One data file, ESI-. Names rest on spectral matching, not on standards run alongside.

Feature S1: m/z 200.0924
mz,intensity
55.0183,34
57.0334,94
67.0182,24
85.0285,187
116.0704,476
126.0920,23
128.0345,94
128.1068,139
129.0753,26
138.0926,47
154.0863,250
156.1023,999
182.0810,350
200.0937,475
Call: Composition C9H14NO4-; not identified further. Estimated probability 1.00. Observed at 3.8 min. Energy setting: 40.
Assigned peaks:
57.0334: C3H5O-
85.0285: C4H5O2-
116.0704: C5H10NO2- (loss of C4H4O2)
128.0345: C5H6NO3- (loss of C4H8O)
128.1068: C7H14NO- (loss of C2O3)
138.0926: C8H12NO- (loss of CH2O3)
154.0863: C8H12NO2- (loss of CH2O2)
156.1023: C8H14NO2- (loss of CO2)
182.0810: C9H12NO3- (loss of H2O)

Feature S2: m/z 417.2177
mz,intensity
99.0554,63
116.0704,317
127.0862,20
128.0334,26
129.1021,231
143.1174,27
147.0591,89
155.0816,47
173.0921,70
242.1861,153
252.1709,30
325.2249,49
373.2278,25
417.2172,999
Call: Ion C18H33N4O5S-, likely [M-H]- of C18H34N4O5S; structure open. Estimated probability 0.90. Observed at 3.8 min. Energy setting: 40.
Assigned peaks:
99.0554: C4H7N2O-
116.0704: C5H10NO2-
127.0862: C6H11N2O-
128.0334: C5H6NO3-
129.1021: C6H13N2O-
143.1174: C7H15N2O-
147.0591: C5H11N2OS-
155.0816: C7H11N2O2-
173.0921: C7H13N2O3-
242.1861: C12H24N3O2-
373.2278: C17H33N4O3S- (loss of CO2)
417.2172: precursor

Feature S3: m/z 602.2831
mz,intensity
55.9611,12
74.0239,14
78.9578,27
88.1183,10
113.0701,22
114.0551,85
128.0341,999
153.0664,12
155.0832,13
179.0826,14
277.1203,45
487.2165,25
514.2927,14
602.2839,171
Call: Ion C29H40N5O9-, likely [M-H]- of C29H41N5O9; structure open. Estimated probability 0.98. Observed at 3.8 min. Energy setting: 40.
Possible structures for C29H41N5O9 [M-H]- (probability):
beta-casochemotide-1, CC(C)C(NC(=O)C1CCCN1C(=O)C(N)Cc1ccc(O)cc1)C(=O)NC(CCC(=O)O)C(=O)N1CCCC1C(=O)O (0.30)
other (0.70)
Assigned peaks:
114.0551: C5H8NO2-
128.0341: C5H6NO3-
277.1203: C19H17O2-
602.2839: precursor

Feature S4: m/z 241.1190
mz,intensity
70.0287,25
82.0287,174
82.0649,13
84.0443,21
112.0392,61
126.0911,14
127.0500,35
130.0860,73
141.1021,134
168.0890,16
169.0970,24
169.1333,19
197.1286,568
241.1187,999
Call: Composition C11H17N2O4-; not identified further. May be an in-source fragment. Estimated probability 1.00. Observed at 3.7 min. Energy setting: 40.
Assigned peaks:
70.0287: C3H4NO-
82.0287: C4H4NO-
112.0392: C5H6NO2-
127.0500: C5H7N2O2-
130.0860: C6H12NO2-
141.1021: C7H13N2O-
169.0970: C8H13N2O2- (loss of C3H4O2)
197.1286: C10H17N2O2- (loss of CO2)
241.1187: precursor

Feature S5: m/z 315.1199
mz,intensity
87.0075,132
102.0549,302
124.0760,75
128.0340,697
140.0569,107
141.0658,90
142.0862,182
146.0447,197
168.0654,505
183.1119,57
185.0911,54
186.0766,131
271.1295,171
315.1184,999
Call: Composition C13H19N2O7-; not identified further. Estimated probability 1.00. Observed at 3.7 min. Energy setting: 40.
Assigned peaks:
87.0075: C3H3O3-
102.0549: C4H8NO2-
124.0760: C7H10NO-
128.0340: C5H6NO3-
141.0658: C6H9N2O2-
142.0862: C7H12NO2-
146.0447: C5H8NO4-
168.0654: C8H10NO3-
183.1119: C9H15N2O2-
185.0911: C8H13N2O3-
186.0766: C8H12NO4-
271.1295: C12H19N2O5- (loss of CO2)
315.1184: precursor

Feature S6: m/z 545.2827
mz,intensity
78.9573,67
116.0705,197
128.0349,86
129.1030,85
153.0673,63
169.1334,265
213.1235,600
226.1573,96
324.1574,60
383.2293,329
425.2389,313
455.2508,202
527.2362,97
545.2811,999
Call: Ion C24H41N4O10-, likely [M-H]- of C24H42N4O10; structure open. Estimated probability 0.90. Observed at 3.8 min. Energy setting: 40.
Assigned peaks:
116.0705: C5H10NO2-
128.0349: C5H6NO3-
129.1030: C6H13N2O-
169.1334: C9H17N2O-
213.1235: C10H17N2O3-
226.1573: C16H20N-
455.2508: C21H35N4O7- (loss of C3H6O3)
545.2811: precursor

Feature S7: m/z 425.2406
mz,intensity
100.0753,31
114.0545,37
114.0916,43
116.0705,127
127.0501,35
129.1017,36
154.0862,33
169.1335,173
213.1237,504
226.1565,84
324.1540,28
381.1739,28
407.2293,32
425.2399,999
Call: Ion C20H33N4O6-, likely [M-H]- of C20H34N4O6; structure open. Estimated probability 0.97. Observed at 3.8 min. Energy setting: 40.
Assigned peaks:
100.0753: C5H10NO-
114.0545: C5H8NO2-
114.0916: C6H12NO-
116.0705: C5H10NO2-
127.0501: C5H7N2O2-
129.1017: C6H13N2O-
154.0862: C8H12NO2-
169.1335: C9H17N2O-
213.1237: C10H17N2O3-
226.1565: C16H20N-
324.1540: C15H22N3O5-
381.1739: C17H25N4O6- (loss of C3H8)
407.2293: C20H31N4O5- (loss of H2O)
425.2399: precursor

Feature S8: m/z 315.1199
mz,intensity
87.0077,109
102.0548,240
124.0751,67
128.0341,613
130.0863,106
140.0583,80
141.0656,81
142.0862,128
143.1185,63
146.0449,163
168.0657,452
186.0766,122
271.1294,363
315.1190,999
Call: Composition C13H19N2O7-; not identified further. Estimated probability 1.00. Observed at 3.8 min. Energy setting: 40.
Assigned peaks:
87.0077: C3H3O3-
102.0548: C4H8NO2-
124.0751: C7H10NO-
128.0341: C5H6NO3-
130.0863: C6H12NO2-
141.0656: C6H9N2O2-
142.0862: C7H12NO2-
143.1185: C7H15N2O-
146.0449: C5H8NO4-
168.0657: C8H10NO3-
186.0766: C8H12NO4-
271.1294: C12H19N2O5- (loss of CO2)
315.1190: precursor

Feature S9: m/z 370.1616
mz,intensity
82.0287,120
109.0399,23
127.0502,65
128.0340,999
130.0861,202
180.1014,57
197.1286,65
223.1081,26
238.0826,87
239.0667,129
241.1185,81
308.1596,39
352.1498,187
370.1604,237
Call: Ion C16H24N3O7-, likely [M-H]- of C16H25N3O7; structure open. Estimated probability 0.99. Observed at 3.7 min. Energy setting: 40.
Assigned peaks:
82.0287: C4H4NO-
127.0502: C5H7N2O2-
128.0340: C5H6NO3-
130.0861: C6H12NO2-
180.1014: C10H14NO2-
197.1286: C10H17N2O2-
239.0667: C10H11N2O5-
241.1185: C11H17N2O4-
352.1498: C16H22N3O6- (loss of H2O)
370.1604: precursor

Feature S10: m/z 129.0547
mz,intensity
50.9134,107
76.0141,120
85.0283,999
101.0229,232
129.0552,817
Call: Composition C6H9O3-; not identified further. Estimated probability 0.92. Observed at 3.7 min. Energy setting: 40.
Assigned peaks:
85.0283: C4H5O2- (loss of C2H4O)
101.0229: C4H5O3- (loss of C2H4)
129.0552: precursor

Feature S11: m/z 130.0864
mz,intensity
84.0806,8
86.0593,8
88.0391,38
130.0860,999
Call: Composition C6H12NO2-; not identified further. Estimated probability 1.00. Observed at 3.8 min. Energy setting: 40.
Assigned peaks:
84.0806: C5H10N- (loss of CH2O2)
86.0593: C4H8NO- (loss of C2H4O)
88.0391: C3H6NO2- (loss of C3H6)
130.0860: precursor

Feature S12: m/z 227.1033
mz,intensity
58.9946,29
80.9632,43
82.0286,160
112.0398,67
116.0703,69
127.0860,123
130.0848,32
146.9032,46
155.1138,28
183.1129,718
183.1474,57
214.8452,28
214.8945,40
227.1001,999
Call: Composition C10H15N2O4-; not identified further. Class: Carboxylic acids and derivatives. May be an in-source fragment. Estimated probability 1.00. Observed at 3.7 min. Energy setting: 40.
Assigned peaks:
82.0286: C4H4NO-
112.0398: C5H6NO2-
116.0703: C5H10NO2-
127.0860: C6H11N2O-
130.0848: C6H12NO2- (loss of C4H3NO2)
183.1129: C9H15N2O2- (loss of CO2)
227.1001: precursor

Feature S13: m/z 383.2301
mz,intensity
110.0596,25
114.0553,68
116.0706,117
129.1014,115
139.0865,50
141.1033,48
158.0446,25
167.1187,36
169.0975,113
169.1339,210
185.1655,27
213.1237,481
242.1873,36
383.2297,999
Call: Composition C18H31N4O5-; not identified further. Estimated probability 0.99. Observed at 3.8 min. Energy setting: 40.
Assigned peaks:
110.0596: C6H8NO-
114.0553: C5H8NO2-
116.0706: C5H10NO2-
129.1014: C6H13N2O-
139.0865: C7H11N2O-
141.1033: C7H13N2O-
158.0446: C6H8NO4-
167.1187: C9H15N2O-
169.0975: C8H13N2O2-
169.1339: C9H17N2O-
185.1655: C10H21N2O-
213.1237: C10H17N2O3-
383.2297: precursor

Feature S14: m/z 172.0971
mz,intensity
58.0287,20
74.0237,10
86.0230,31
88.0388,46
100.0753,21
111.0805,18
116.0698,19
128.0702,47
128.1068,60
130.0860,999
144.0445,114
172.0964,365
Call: Ion C8H14NO3-, likely [M-H]- of C8H15NO3; structure open. Class: Carboxylic acids and derivatives. Estimated probability 0.99. Observed at 3.7 min. Energy setting: 40.
Possible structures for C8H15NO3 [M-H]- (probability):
N-acetyl-l-leucine, CC(=O)NC(CC(C)C)C(=O)O (0.18)
N-Acetyl-allo-isoleucine, CCC(C)C(NC(C)=O)C(=O)O (0.07)
N-acetyl-d-norleucine, CCCCC(NC(C)=O)C(=O)O (0.04)
other (0.71)
Assigned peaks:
88.0388: C3H6NO2- (loss of C5H8O)
128.0702: C6H10NO2- (loss of C2H4O)
128.1068: C7H14NO- (loss of CO2)
130.0860: C6H12NO2- (loss of C2H2O)
172.0964: precursor

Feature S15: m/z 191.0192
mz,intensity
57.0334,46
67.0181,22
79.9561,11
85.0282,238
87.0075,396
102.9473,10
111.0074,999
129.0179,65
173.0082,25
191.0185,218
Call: [M-H]-, C6H8O7, C(C(=O)O)C(O)(CC(=O)O)C(=O)O, Citric acid [level 2]. Observed at 3.8 min. Energy setting: 40.
Assigned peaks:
57.0334: C3H5O-
85.0282: C4H5O2-
87.0075: C3H3O3-
111.0074: C5H3O3- (loss of CH4O4)
129.0179: C5H5O4- (loss of CH2O3)
173.0082: C6H5O6- (loss of H2O)
191.0185: precursor

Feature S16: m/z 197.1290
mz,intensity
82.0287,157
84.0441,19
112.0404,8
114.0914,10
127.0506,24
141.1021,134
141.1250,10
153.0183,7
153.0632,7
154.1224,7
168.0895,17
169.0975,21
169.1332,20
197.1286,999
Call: Composition C10H17N2O2-; not identified further. May be an in-source fragment. Estimated probability 1.00. Observed at 3.8 min. Energy setting: 40.
Assigned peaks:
82.0287: C4H4NO-
84.0441: C4H6NO-
112.0404: C5H6NO2- (loss of C5H11N)
114.0914: C6H12NO- (loss of C4H5NO)
127.0506: C5H7N2O2- (loss of C5H10)
141.1021: C7H13N2O- (loss of C3H4O)
154.1224: C9H16NO- (loss of HNCO)
169.0975: C8H13N2O2- (loss of C2H4)
169.1332: C9H17N2O- (loss of CO)
197.1286: precursor

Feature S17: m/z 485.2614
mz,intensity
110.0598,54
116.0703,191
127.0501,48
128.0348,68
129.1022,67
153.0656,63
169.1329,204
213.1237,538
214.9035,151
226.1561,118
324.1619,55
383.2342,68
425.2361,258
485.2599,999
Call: Ion C22H37N4O8-, likely [M+CH3COO]- of C20H34N4O6; structure open. This ion alone may not settle the call. Estimated probability 0.91. Observed at 3.8 min. Energy setting: 40.
Assigned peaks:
110.0598: C6H8NO-
116.0703: C5H10NO2-
127.0501: C5H7N2O2-
128.0348: C5H6NO3-
129.1022: C6H13N2O-
153.0656: C7H9N2O2-
169.1329: C9H17N2O-
213.1237: C10H17N2O3-
324.1619: C13H26NO8-
425.2361: C20H33N4O6- (loss of C2H4O2)
485.2599: precursor

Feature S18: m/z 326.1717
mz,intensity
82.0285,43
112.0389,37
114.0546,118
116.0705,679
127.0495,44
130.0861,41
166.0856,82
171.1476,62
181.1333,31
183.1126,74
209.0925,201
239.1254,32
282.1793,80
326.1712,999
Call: Composition C15H24N3O5-; not identified further. Estimated probability 1.00. Observed at 3.7 min. Energy setting: 40.
Assigned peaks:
82.0285: C4H4NO-
112.0389: C5H6NO2-
114.0546: C5H8NO2-
116.0705: C5H10NO2-
127.0495: C5H7N2O2-
130.0861: C6H12NO2-
166.0856: C9H12NO2-
171.1476: C9H19N2O-
181.1333: C10H17N2O-
183.1126: C9H15N2O2-
209.0925: C10H13N2O3-
282.1793: C14H24N3O3- (loss of CO2)
326.1712: precursor

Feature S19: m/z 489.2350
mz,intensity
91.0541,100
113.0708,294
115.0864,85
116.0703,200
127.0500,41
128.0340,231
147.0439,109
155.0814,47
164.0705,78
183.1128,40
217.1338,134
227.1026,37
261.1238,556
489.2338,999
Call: Ion C24H33N4O7-, likely [M-H]- of C24H34N4O7; structure open. Estimated probability 0.97. Observed at 3.7 min. Energy setting: 40.
Possible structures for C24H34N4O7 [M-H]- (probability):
CC(C)C(N)C(=O)NC(CCC(=O)O)C(=O)N1CCCC1C(=O)NC(Cc1ccccc1)C(=O)O (in silico) (0.21)
other (0.79)
Assigned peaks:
91.0541: C7H7-
113.0708: C5H9N2O-
115.0864: C5H11N2O-
116.0703: C5H10NO2-
127.0500: C5H7N2O2-
128.0340: C5H6NO3-
147.0439: C9H7O2-
155.0814: C7H11N2O2-
164.0705: C9H10NO2-
183.1128: C9H15N2O2-
217.1338: C13H17N2O-
227.1026: C10H15N2O4-
261.1238: C14H17N2O3-
489.2338: precursor

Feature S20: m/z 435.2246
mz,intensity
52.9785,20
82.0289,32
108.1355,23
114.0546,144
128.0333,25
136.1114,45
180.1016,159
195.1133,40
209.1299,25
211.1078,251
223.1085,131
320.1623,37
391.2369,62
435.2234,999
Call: Composition C21H31N4O6-; not identified further. Estimated probability 1.00. Observed at 3.8 min. Energy setting: 40.
Assigned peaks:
82.0289: C4H4NO-
114.0546: C5H8NO2-
128.0333: C5H6NO3-
136.1114: C9H14N-
180.1016: C10H14NO2-
195.1133: C10H15N2O2-
211.1078: C10H15N2O3-
223.1085: C11H15N2O3-
435.2234: precursor

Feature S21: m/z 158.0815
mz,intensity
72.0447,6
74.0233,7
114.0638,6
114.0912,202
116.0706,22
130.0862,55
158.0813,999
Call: Composition C7H12NO3-; not identified further. Estimated probability 1.00. Observed at 3.8 min. Energy setting: 40.
Assigned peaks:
114.0912: C6H12NO- (loss of CO2)
116.0706: C5H10NO2- (loss of C2H2O)
130.0862: C6H12NO2- (loss of CO)
158.0813: precursor

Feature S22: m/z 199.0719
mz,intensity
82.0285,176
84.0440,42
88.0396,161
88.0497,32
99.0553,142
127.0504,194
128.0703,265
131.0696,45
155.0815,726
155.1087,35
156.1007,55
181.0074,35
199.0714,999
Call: Composition C8H11N2O4-; not identified further. May be an in-source fragment. Estimated probability 1.00. Observed at 3.8 min. Energy setting: 40.
Assigned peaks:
82.0285: C4H4NO-
84.0440: C4H6NO-
88.0396: C3H6NO2-
99.0553: C4H7N2O-
127.0504: C5H7N2O2- (loss of C3H4O2)
128.0703: C6H10NO2- (loss of C2HNO2)
131.0696: C6H11O3- (loss of C2N2O)
155.0815: C7H11N2O2- (loss of CO2)
199.0714: precursor

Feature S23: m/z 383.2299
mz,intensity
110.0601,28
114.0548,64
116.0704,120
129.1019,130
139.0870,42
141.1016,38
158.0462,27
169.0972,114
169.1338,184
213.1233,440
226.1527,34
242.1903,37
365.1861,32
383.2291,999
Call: Composition C18H31N4O5-; not identified further. Estimated probability 0.99. Observed at 3.7 min. Energy setting: 40.
Assigned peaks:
110.0601: C6H8NO-
114.0548: C5H8NO2-
116.0704: C5H10NO2-
129.1019: C6H13N2O-
139.0870: C7H11N2O-
141.1016: C7H13N2O-
169.0972: C8H13N2O2-
169.1338: C9H17N2O-
213.1233: C10H17N2O3-
226.1527: C11H20N3O2-
242.1903: C17H24N-
383.2291: precursor

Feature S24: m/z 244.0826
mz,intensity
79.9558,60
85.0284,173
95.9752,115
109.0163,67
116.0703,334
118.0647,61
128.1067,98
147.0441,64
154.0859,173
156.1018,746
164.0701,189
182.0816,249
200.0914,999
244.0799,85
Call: Composition C10H14NO6-; not identified further. Class: Carboxylic acids and derivatives. Estimated probability 0.99. Observed at 3.8 min. Energy setting: 40.
Assigned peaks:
85.0284: C4H5O2-
116.0703: C5H10NO2-
118.0647: C8H8N-
128.1067: C7H14NO-
147.0441: C9H7O2- (loss of CH7NO4)
154.0859: C8H12NO2- (loss of C2H2O4)
156.1018: C8H14NO2- (loss of C2O4)
164.0701: C9H10NO2- (loss of CH4O4)
182.0816: C9H12NO3- (loss of CH2O3)
200.0914: C9H14NO4- (loss of CO2)
244.0799: precursor

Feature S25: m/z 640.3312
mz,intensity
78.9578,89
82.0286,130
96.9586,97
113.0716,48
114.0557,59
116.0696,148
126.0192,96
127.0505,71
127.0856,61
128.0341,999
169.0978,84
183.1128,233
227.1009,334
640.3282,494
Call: Ion C28H46N7O10-, likely [M-H]- of C28H47N7O10; structure open. Estimated probability 0.97. Observed at 3.8 min. Energy setting: 40.
Assigned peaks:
82.0286: C4H4NO-
113.0716: C5H9N2O-
114.0557: C5H8NO2-
126.0192: C5H4NO3-
127.0505: C5H7N2O2-
127.0856: C6H11N2O-
128.0341: C5H6NO3-
169.0978: C8H13N2O2-
183.1128: C9H15N2O2-
227.1009: C10H15N2O4-
640.3282: precursor

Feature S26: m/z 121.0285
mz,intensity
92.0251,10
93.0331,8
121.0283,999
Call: Ion C7H5O2-, likely [M-H]- of C7H6O2; structure open. Estimated probability 1.00. Observed at 3.8 min. Energy setting: 40.
Possible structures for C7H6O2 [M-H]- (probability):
4-hydroxybenzaldehyde, O=Cc1ccc(O)cc1 (0.30)
3-Hydroxybenzaldehyde, O=Cc1cccc(O)c1 (0.21)
3-(hydroxymethylidene)cyclopenta-1,4-diene-1-carbaldehyde, O=CC1=CC(=CO)C=C1 (0.18)
other (0.31)
Assigned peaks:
93.0331: C6H5O- (loss of CO)
121.0283: precursor

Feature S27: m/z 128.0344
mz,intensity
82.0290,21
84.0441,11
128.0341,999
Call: Composition C5H6NO3-; not identified further. Class: Carboxylic acids and derivatives. May be an in-source fragment. Estimated probability 1.00. Observed at 3.8 min. Energy setting: 40.
Assigned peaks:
82.0290: C4H4NO- (loss of CH2O2)
84.0441: C4H6NO- (loss of CO2)
128.0341: precursor

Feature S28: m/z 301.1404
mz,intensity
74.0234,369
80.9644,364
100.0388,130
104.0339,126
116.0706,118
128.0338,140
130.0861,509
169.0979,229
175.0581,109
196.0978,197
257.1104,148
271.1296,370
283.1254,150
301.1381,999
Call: Composition C13H21N2O6-; not identified further. Estimated probability 0.97. Observed at 3.7 min. Energy setting: 40.
Assigned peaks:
74.0234: C2H4NO2-
100.0388: C4H6NO2-
104.0339: C3H6NO3-
116.0706: C5H10NO2-
128.0338: C5H6NO3-
130.0861: C6H12NO2-
169.0979: C8H13N2O2-
196.0978: C10H14NO3-
257.1104: C11H17N2O5- (loss of C2H4O)
271.1296: C12H19N2O5- (loss of CH2O)
283.1254: C13H19N2O5- (loss of H2O)
301.1381: precursor

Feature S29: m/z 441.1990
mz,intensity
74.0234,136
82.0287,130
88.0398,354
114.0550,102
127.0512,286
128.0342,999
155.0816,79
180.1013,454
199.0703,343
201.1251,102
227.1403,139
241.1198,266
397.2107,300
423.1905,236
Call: Composition C19H29N4O8-; not identified further. Estimated probability 0.94. Observed at 3.8 min. Energy setting: 40.
Assigned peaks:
74.0234: C2H4NO2-
82.0287: C4H4NO-
88.0398: C3H6NO2-
114.0550: C5H8NO2-
127.0512: C5H7N2O2-
128.0342: C5H6NO3-
155.0816: C7H11N2O2-
180.1013: C10H14NO2-
199.0703: C8H11N2O4-

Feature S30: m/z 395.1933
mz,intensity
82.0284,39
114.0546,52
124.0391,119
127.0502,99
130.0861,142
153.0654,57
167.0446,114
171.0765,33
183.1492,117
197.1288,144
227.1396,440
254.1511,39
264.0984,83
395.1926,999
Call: Composition C18H27N4O6-; not identified further. Estimated probability 1.00. Observed at 3.8 min. Energy setting: 40.
Assigned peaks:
82.0284: C4H4NO-
114.0546: C5H8NO2-
124.0391: C6H6NO2-
127.0502: C5H7N2O2-
130.0861: C6H12NO2-
153.0654: C7H9N2O2-
167.0446: C7H7N2O3-
171.0765: C7H11N2O3-
183.1492: C10H19N2O-
197.1288: C10H17N2O2-
227.1396: C11H19N2O3-
395.1926: precursor

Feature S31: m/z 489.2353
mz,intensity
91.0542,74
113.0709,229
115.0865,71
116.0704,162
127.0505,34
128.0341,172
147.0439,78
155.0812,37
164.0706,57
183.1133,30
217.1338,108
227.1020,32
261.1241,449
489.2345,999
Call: Ion C24H33N4O7-, likely [M-H]- of C24H34N4O7; structure open. Estimated probability 0.97. Observed at 3.8 min. Energy setting: 40.
Possible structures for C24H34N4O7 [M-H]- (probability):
CC(C)C(N)C(=O)NC(CCC(=O)O)C(=O)N1CCCC1C(=O)NC(Cc1ccccc1)C(=O)O (in silico) (0.21)
other (0.79)
Assigned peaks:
91.0542: C7H7-
113.0709: C5H9N2O-
115.0865: C5H11N2O-
116.0704: C5H10NO2-
127.0505: C5H7N2O2-
128.0341: C5H6NO3-
147.0439: C9H7O2-
155.0812: C7H11N2O2-
164.0706: C9H10NO2-
183.1133: C9H15N2O2-
217.1338: C13H17N2O-
227.1020: C10H15N2O4-
489.2345: precursor

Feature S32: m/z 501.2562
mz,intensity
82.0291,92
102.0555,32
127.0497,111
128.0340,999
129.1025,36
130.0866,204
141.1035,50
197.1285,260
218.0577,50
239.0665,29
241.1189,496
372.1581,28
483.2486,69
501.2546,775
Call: Composition C22H37N4O9-; not identified further. Estimated probability 0.94. Observed at 3.8 min. Energy setting: 40.
Assigned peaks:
82.0291: C4H4NO-
127.0497: C5H7N2O2-
128.0340: C5H6NO3-
130.0866: C6H12NO2-
197.1285: C10H17N2O2-
241.1189: C11H17N2O4-
501.2546: precursor

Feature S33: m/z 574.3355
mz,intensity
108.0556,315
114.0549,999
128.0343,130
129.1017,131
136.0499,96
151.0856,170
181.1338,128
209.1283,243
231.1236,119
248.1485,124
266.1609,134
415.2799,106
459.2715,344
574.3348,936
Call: Composition C28H44N7O6-; not identified further. Estimated probability 0.99. Observed at 3.7 min. Energy setting: 40.
Assigned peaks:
108.0556: C5H6N3-
114.0549: C5H8NO2-
128.0343: C5H6NO3-
129.1017: C6H13N2O-
136.0499: C6H6N3O-
151.0856: C8H11N2O-
181.1338: C10H17N2O-
209.1283: C11H17N2O2-
266.1609: C12H20N5O2-
574.3348: precursor
